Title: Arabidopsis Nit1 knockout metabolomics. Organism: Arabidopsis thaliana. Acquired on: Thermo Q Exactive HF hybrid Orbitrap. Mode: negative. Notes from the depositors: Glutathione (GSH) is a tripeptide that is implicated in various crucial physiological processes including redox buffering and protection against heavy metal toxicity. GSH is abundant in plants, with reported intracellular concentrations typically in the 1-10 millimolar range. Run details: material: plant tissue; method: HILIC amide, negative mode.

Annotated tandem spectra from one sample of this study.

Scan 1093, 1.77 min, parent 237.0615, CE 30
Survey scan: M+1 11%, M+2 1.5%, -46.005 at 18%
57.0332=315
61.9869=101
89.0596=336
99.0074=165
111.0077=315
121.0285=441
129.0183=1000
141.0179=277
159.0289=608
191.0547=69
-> Ion formula C8H13O8-; adduct and structure open. (p = 1.00).
Peaks: m/z 57.0332 C3H5O-; m/z 89.0596 C4H9O2-; m/z 99.0074 C4H3O3-; m/z 111.0077 C5H3O3-; m/z 121.0285 C7H5O2-; m/z 129.0183 C5H5O4-; m/z 141.0179 C6H5O4-; m/z 159.0289 C6H7O5-; m/z 191.0547 C7H11O6-

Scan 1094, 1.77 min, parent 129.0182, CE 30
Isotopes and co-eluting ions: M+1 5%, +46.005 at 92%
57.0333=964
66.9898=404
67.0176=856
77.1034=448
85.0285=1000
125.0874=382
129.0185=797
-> Ion formula C5H5O4-; adduct and structure open. (p = 1.00).
Peaks: m/z 57.0333 C3H5O-; m/z 67.0176 C4H3O-; m/z 85.0285 C4H5O2-; m/z 129.0185 precursor

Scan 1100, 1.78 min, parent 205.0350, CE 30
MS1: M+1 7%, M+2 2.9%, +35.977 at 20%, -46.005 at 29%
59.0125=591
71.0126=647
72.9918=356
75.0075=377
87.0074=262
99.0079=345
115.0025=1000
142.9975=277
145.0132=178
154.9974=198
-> Ion formula C7H9O7-; adduct and structure open. (p = 1.00).
Peaks: m/z 59.0125 C2H3O2-; m/z 71.0126 C3H3O2-; m/z 72.9918 C2HO3-; m/z 75.0075 C2H3O3-; m/z 87.0074 C3H3O3-; m/z 99.0079 C4H3O3-; m/z 115.0025 C4H3O4-; m/z 142.9975 C5H3O5-; m/z 145.0132 C5H5O5-

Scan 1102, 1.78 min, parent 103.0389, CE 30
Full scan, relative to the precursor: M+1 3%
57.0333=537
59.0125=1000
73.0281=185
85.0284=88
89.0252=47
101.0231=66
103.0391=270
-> Ion formula C4H7O3-; adduct and structure open. (p = 1.00).
Peaks: m/z 57.0333 C3H5O-; m/z 59.0125 C2H3O2-; m/z 73.0281 C3H5O2-; m/z 85.0284 C4H5O2-; m/z 89.0252 C3H5O3-; m/z 103.0391 precursor

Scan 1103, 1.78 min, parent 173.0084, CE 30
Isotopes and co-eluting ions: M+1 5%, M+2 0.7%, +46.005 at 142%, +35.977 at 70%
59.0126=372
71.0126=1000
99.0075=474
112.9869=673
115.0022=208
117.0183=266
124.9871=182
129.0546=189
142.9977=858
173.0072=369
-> Level 3: C6H6O6 | [M-H]- | Dehydroascorbic acid or isomer | O=C1OC(C(O)CO)C(=O)C1=O.
Peaks: m/z 59.0126 C2H3O2-; m/z 71.0126 C3H3O2-; m/z 99.0075 C4H3O3-; m/z 112.9869 C4HO4-; m/z 115.0022 C4H3O4-; m/z 142.9977 C5H3O5-; m/z 173.0072 precursor

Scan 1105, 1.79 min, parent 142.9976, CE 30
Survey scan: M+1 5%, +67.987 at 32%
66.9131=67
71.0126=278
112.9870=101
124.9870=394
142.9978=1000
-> Ion formula C5H3O5-; adduct and structure open. (p = 1.00).
Peaks: m/z 71.0126 C3H3O2-; m/z 112.9870 C4HO4-; m/z 142.9978 precursor

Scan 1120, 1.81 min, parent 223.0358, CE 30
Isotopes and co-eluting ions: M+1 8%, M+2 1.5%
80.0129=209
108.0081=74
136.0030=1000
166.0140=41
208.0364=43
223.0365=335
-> Tentative composition C9H7N2O5-. (p = 0.55).
Peaks: m/z 80.0129 C4H2NO-; m/z 166.0140 C7H4NO4-; m/z 223.0365 precursor

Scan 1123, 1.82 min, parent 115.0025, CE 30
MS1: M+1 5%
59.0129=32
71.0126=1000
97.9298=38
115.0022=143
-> Ion formula C4H3O4-; adduct and structure open. (p = 1.00).
Peaks: m/z 71.0126 C3H3O2-; m/z 115.0022 precursor

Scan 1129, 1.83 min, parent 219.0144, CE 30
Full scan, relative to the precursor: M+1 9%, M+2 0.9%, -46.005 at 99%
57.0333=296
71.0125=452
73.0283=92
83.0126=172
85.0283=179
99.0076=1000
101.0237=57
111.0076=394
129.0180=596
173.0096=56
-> Ion formula C7H7O8-; adduct and structure open. (p = 0.99).
Peaks: m/z 57.0333 C3H5O-; m/z 71.0125 C3H3O2-; m/z 73.0283 C3H5O2-; m/z 83.0126 C4H3O2-; m/z 85.0283 C4H5O2-; m/z 99.0076 C4H3O3-; m/z 101.0237 C4H5O3-; m/z 111.0076 C5H3O3-; m/z 129.0180 C5H5O4-

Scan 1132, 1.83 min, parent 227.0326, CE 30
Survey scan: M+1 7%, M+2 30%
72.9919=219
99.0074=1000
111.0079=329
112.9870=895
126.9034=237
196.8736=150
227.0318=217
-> Likely formula C7H12O6 ([M+Cl]-, ion C7H12ClO6-). Another ion of the same compound would help confirm this. (p = 0.91).
Peaks: m/z 72.9919 C2HO3-; m/z 99.0074 C4H3O3-; m/z 111.0079 C5H3O3-; m/z 112.9870 C4HO4-; m/z 227.0318 precursor

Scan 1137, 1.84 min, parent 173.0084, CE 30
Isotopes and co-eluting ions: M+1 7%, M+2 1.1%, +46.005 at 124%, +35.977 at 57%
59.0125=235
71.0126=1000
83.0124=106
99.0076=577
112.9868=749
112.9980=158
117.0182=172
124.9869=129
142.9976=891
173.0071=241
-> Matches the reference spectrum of Dehydroascorbic acid. Formula C6H6O6, ion [M-H]-, structure O=C1OC(C(O)CO)C(=O)C1=O.
Peaks: m/z 59.0125 C2H3O2- acetate or sugar cross-ring ion; m/z 71.0126 C3H3O2-; m/z 83.0124 C4H3O2-; m/z 99.0076 C4H3O3-; m/z 112.9868 C4HO4- (*C1OC(=O)C(=O)C1=O); m/z 142.9976 C5H3O5-; m/z 173.0071 precursor

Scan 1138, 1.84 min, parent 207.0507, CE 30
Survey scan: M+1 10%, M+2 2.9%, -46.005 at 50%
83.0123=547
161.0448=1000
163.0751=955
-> Ion formula C7H11O7-; adduct and structure open. (p = 0.92).
Peaks: m/z 83.0123 C4H3O2-; m/z 161.0448 C6H9O5-

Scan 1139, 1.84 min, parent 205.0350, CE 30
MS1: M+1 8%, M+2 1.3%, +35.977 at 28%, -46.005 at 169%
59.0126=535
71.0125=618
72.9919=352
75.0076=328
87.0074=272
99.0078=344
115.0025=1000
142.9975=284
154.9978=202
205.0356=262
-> Ion formula C7H9O7-; adduct and structure open. (p = 1.00).
Peaks: m/z 59.0126 C2H3O2-; m/z 71.0125 C3H3O2-; m/z 72.9919 C2HO3-; m/z 75.0076 C2H3O3-; m/z 87.0074 C3H3O3-; m/z 99.0078 C4H3O3-; m/z 115.0025 C4H3O4-; m/z 142.9975 C5H3O5-; m/z 205.0356 precursor

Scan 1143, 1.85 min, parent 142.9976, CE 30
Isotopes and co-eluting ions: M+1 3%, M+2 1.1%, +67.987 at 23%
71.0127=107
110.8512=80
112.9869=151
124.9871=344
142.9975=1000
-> Ion formula C5H3O5-; adduct and structure open. (p = 1.00).
Peaks: m/z 71.0127 C3H3O2-; m/z 112.9869 C4HO4-; m/z 142.9975 precursor

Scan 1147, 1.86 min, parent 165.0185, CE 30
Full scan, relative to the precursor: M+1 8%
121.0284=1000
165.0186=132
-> Likely formula C8H6O4 ([M-H]-, ion C8H5O4-). (p = 0.90).
Peaks: m/z 121.0284 C7H5O2-; m/z 165.0186 precursor

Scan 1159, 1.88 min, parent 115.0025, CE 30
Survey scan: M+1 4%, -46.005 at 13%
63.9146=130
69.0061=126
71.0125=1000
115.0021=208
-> Ion formula C4H3O4-; adduct and structure open. (p = 0.92).
Peaks: m/z 71.0125 C3H3O2-; m/z 115.0021 precursor

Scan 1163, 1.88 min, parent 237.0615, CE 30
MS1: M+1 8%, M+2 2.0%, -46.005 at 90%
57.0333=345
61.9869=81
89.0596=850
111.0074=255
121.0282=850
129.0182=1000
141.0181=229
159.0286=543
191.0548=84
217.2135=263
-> Ion formula C8H13O8-; adduct and structure open. (p = 1.00).
Peaks: m/z 57.0333 C3H5O-; m/z 89.0596 C4H9O2-; m/z 111.0074 C5H3O3-; m/z 121.0282 C7H5O2-; m/z 129.0182 C5H5O4-; m/z 141.0181 C6H5O4-; m/z 159.0286 C6H7O5-; m/z 191.0548 C7H11O6-

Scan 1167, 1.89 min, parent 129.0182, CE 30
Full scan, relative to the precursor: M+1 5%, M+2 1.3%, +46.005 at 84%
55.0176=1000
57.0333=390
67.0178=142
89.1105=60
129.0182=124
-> Ion formula C5H5O4-; adduct and structure open. (p = 0.99).
Peaks: m/z 55.0176 C3H3O-; m/z 57.0333 C3H5O-; m/z 67.0178 C4H3O-; m/z 129.0182 precursor

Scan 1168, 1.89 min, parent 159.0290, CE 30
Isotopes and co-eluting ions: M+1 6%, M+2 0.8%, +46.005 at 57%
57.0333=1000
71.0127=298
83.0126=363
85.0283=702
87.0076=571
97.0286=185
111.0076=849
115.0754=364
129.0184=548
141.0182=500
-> Tentative composition C6H7O5-. (p = 0.89).
Peaks: m/z 57.0333 C3H5O-; m/z 71.0127 C3H3O2-; m/z 83.0126 C4H3O2-; m/z 85.0283 C4H5O2-; m/z 87.0076 C3H3O3-; m/z 97.0286 C5H5O2-; m/z 111.0076 C5H3O3-; m/z 129.0184 C5H5O4-; m/z 141.0182 C6H5O4-

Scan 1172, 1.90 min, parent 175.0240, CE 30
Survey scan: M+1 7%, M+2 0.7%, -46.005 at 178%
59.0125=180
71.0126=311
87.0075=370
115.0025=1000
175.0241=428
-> C6H8O6, seen as [M-H]-. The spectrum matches Ascorbic acid, O=C1OC(C(O)CO)C(O)=C1O (MSI level 2). Could also be OCC(O)c1oc(O)c(O)c1O.
Peaks: m/z 59.0125 C2H3O2-; m/z 71.0126 C3H3O2-; m/z 87.0075 C3H3O3-; m/z 115.0025 C4H3O4-; m/z 175.0241 precursor

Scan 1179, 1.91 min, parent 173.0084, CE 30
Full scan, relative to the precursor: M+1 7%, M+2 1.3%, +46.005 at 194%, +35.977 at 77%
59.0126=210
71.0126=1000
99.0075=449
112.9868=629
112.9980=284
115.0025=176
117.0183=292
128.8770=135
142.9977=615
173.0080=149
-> Formula C6H6O6, ion [M-H]-. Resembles Dehydroascorbic acid (OCC(O)C1OC(=O)C(=O)C1=O) but not peak for peak; possibly an isomer. (Organoheterocyclic compounds / Lactones).
Peaks: m/z 59.0126 C2H3O2-; m/z 71.0126 C3H3O2-; m/z 99.0075 C4H3O3-; m/z 112.9868 C4HO4-; m/z 115.0025 C4H3O4-; m/z 142.9977 C5H3O5-; m/z 173.0080 precursor

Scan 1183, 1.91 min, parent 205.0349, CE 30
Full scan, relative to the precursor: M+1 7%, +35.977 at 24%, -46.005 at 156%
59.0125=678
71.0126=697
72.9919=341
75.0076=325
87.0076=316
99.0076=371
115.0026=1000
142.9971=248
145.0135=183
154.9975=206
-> Ion formula C7H9O7-; adduct and structure open. (p = 1.00).
Peaks: m/z 59.0125 C2H3O2-; m/z 71.0126 C3H3O2-; m/z 72.9919 C2HO3-; m/z 75.0076 C2H3O3-; m/z 87.0076 C3H3O3-; m/z 99.0076 C4H3O3-; m/z 115.0026 C4H3O4-; m/z 142.9971 C5H3O5-; m/z 145.0135 C5H5O5-

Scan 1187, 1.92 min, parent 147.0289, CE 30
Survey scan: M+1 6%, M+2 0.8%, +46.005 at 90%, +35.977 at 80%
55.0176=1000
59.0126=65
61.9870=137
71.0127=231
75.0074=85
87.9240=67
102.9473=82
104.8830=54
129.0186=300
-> Tentative composition C5H7O5-. (p = 0.85).
Peaks: m/z 55.0176 C3H3O-; m/z 59.0126 C2H3O2-; m/z 71.0127 C3H3O2-; m/z 75.0074 C2H3O3-; m/z 129.0186 C5H5O4-

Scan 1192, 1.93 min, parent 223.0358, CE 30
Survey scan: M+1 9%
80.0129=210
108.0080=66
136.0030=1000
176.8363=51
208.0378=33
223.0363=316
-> Tentative composition C9H7N2O5-. (p = 0.55).
Peaks: m/z 80.0129 C4H2NO-; m/z 223.0363 precursor

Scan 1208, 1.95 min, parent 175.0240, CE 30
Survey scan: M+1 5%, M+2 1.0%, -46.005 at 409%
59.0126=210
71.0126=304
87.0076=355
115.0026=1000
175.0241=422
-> [M-H]-, C6H8O6, O=C1OC(C(O)CO)C(O)=C1O, Ascorbic acid [level 2] Could also be OCC(O)c1oc(O)c(O)c1O.
Peaks: m/z 59.0126 C2H3O2-; m/z 71.0126 C3H3O2-; m/z 87.0076 C3H3O3-; m/z 115.0026 C4H3O4-; m/z 175.0241 precursor

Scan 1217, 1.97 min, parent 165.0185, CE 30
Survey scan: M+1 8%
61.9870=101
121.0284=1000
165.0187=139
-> Ion formula C8H5O4-; adduct and structure open. (p = 1.00).
Peaks: m/z 121.0284 C7H5O2-; m/z 165.0187 precursor

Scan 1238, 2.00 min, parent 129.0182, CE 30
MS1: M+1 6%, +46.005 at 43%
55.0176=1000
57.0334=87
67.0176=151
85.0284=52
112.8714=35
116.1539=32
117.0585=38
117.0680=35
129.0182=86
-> Ion formula C5H5O4-; adduct and structure open. (p = 0.99).
Peaks: m/z 55.0176 C3H3O-; m/z 57.0334 C3H5O-; m/z 67.0176 C4H3O-; m/z 85.0284 C4H5O2-; m/z 129.0182 precursor

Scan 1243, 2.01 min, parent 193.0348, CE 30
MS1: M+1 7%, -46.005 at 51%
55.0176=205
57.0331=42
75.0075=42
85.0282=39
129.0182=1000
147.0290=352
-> Ion formula C6H9O7-; adduct and structure open. (p = 0.99).
Peaks: m/z 55.0176 C3H3O-; m/z 57.0331 C3H5O-; m/z 75.0075 C2H3O3-; m/z 129.0182 C5H5O4-; m/z 147.0290 C5H7O5-

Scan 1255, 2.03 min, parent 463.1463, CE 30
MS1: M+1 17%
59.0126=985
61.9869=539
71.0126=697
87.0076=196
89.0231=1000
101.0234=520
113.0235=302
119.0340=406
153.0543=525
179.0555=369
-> Ion formula C19H27O13-; adduct and structure open. (p = 0.99).
Peaks: m/z 59.0126 C2H3O2-; m/z 71.0126 C3H3O2-; m/z 87.0076 C3H3O3-; m/z 89.0231 C3H5O3-; m/z 101.0234 C4H5O3-; m/z 113.0235 C5H5O3-; m/z 119.0340 C4H7O4-; m/z 153.0543 C8H9O3-; m/z 179.0555 C6H11O6-

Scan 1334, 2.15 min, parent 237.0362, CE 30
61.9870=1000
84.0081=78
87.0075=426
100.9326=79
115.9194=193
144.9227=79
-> Ion formula C6H9N2O8-; adduct and structure open. Class: Organooxygen compounds. (p = 0.96).
Peaks: m/z 84.0081 C3H2NO2-; m/z 87.0075 C3H3O3-

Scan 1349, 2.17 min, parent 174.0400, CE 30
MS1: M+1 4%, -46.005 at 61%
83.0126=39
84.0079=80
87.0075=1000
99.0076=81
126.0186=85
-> Tentative composition C6H8NO5-. (p = 0.67).
Peaks: m/z 84.0079 C3H2NO2-; m/z 87.0075 C3H3O3-; m/z 99.0076 C4H3O3-; m/z 126.0186 C5H4NO3-

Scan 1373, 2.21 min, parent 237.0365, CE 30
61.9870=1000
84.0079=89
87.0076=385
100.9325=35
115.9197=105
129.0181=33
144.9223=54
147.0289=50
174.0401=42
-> Ion formula C6H9N2O8-; adduct and structure open. Class: Organooxygen compounds. (p = 0.96).
Peaks: m/z 84.0079 C3H2NO2-; m/z 87.0076 C3H3O3-; m/z 147.0289 C5H7O5-

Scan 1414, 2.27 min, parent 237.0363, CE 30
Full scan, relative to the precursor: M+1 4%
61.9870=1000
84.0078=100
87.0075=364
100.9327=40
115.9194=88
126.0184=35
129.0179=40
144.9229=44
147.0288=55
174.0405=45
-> Ion formula C6H9N2O8-; adduct and structure open. Class: Organooxygen compounds. (p = 0.96).
Peaks: m/z 84.0078 C3H2NO2-; m/z 87.0075 C3H3O3-; m/z 147.0288 C5H7O5-

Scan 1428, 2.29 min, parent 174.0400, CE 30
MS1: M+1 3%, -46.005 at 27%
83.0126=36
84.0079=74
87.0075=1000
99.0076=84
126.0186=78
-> Tentative composition C6H8NO5-. (p = 0.67).
Peaks: m/z 84.0079 C3H2NO2-; m/z 87.0075 C3H3O3-; m/z 99.0076 C4H3O3-; m/z 126.0186 C5H4NO3-

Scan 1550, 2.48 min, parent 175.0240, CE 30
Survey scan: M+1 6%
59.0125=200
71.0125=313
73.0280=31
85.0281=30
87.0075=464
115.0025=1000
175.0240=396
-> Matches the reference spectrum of Ascorbic acid. Formula C6H8O6, ion [M-H]-, structure C1(C(O)CO)OC(=O)C(O)=C1O. The spectrum does not separate it from OCC(O)c1oc(O)c(O)c1O. Class: Organoheterocyclic compounds / Dihydrofurans.
Peaks: m/z 59.0125 C2H3O2-; m/z 71.0125 C3H3O2-; m/z 73.0280 C3H5O2-; m/z 85.0281 C4H5O2-; m/z 87.0075 C3H3O3-; m/z 115.0025 C4H3O4-; m/z 175.0240 precursor

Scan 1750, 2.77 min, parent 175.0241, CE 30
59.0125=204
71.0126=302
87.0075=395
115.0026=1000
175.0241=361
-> C6H8O6, seen as [M-H]-. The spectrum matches Ascorbic acid, O=C1OC(C(O)CO)C(O)=C1O (MSI level 2). Could also be OCC(O)c1oc(O)c(O)c1O.
Peaks: m/z 59.0125 C2H3O2-; m/z 71.0126 C3H3O2-; m/z 87.0075 C3H3O3-; m/z 115.0026 C4H3O4-; m/z 175.0241 precursor

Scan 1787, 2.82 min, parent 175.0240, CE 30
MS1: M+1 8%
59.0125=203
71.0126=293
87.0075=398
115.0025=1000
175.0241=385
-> Ascorbic acid, C6H8O6, [M-H]-, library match (level 2). SMILES OC1=C(O)C(=O)OC1C(O)CO Alternative with the same formula: OCC(O)c1oc(O)c(O)c1O. Compound class: Organoheterocyclic compounds / Dihydrofurans.
Peaks: m/z 59.0125 C2H3O2-; m/z 71.0126 C3H3O2-; m/z 87.0075 C3H3O3-; m/z 115.0025 C4H3O4-; m/z 175.0241 precursor

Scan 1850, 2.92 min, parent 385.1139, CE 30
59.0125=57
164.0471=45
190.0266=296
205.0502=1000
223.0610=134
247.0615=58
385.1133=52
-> Likely formula C17H22O10 ([M-H]-, ion C17H21O10-). (p = 1.00).
Peaks: m/z 59.0125 C2H3O2-; m/z 205.0502 C11H9O4-; m/z 223.0610 C11H11O5-; m/z 247.0615 C13H11O5-; m/z 385.1133 precursor
Ranked candidates for C17H22O10 [M-H]-: 0.22 Sinapoylhexoside, COc1cc(C=CC(=O)OC2OC(CO)C(O)C(O)C2O)cc(OC)c1O; 0.12 COc1cc(C=CC(=O)OC2C(O)OC(CO)C(O)C2O)cc(OC)c1O (in silico); 0.04 COc1cc(C=CC(=O)OC2C(O)C(O)OC(CO)C2O)cc(OC)c1O; 0.03 COc1cc(C=CC(=O)OCC2OC(O)C(O)C(O)C2O)cc(OC)c1O; 0.59 none of these
